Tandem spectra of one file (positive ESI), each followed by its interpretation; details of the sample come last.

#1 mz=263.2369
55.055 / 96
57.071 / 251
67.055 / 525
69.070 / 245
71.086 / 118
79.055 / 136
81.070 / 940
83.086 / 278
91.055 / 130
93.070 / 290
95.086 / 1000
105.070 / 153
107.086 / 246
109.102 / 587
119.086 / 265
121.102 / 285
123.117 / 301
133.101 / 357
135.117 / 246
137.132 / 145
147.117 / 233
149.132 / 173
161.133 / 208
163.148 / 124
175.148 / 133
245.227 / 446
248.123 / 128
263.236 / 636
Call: Composition C18H31O+; not identified further. Class: Fatty Acyls. Retention 10.1 min.
Peak formulas, by exact mass: 55.055 = C4H7+; 57.071 = C4H9+; 67.055 = C5H7+ loss of C13H24O; 69.070 = C5H9+ loss of C13H22O; 71.086 = C5H11+ loss of C13H20O; 79.055 = C6H7+ loss of C12H24O; 81.070 = C6H9+ loss of C12H22O; 83.086 = C6H11+ loss of C12H20O; 91.055 = C7H7+ loss of C11H24O; 93.070 = C7H9+ loss of C11H22O; 95.086 = C7H11+ loss of C11H20O; 105.070 = C8H9+ loss of C10H22O; 107.086 = C8H11+ loss of C10H20O; 109.102 = C8H13+ loss of C10H18O; 119.086 = C9H11+ loss of C9H20O; 121.102 = C9H13+ loss of C9H18O; 123.117 = C9H15+ loss of C9H16O; 133.101 = C10H13+ loss of C8H18O; 135.117 = C10H15+ loss of C8H16O; 137.132 = C10H17+ loss of C8H14O; 147.117 = C11H15+ loss of C7H16O; 149.132 = C11H17+ loss of C7H14O; 161.133 = C12H17+ loss of C6H14O; 163.148 = C12H19+ loss of C6H12O; 175.148 = C13H19+ loss of C5H12O; 245.227 = C18H29+ loss of H2O; 263.236 = C18H31O+ (precursor)

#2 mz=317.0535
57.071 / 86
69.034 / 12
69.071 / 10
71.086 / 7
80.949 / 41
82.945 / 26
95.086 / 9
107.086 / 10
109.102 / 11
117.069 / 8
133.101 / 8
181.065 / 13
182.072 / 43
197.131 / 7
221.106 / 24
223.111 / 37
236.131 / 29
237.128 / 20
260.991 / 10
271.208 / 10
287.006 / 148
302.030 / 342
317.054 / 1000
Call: No annotation. Retention 10.4 min.

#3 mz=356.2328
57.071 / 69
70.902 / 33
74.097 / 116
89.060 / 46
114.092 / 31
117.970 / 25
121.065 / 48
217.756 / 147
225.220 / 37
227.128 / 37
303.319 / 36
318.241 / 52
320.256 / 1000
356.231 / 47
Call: No confident match or formula. Retention 10.1 min.

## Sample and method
Source given for the study: environmental samples
Acquired on: Q Exactive HF
Preparation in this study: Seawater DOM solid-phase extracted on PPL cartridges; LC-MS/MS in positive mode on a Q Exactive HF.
Method: LC-MS/MS positive mode, Q Exactive HF
Material: seawater dissolved organic matter
Extract: PPL solid-phase extraction
Setting: incubation experiment E1
Study: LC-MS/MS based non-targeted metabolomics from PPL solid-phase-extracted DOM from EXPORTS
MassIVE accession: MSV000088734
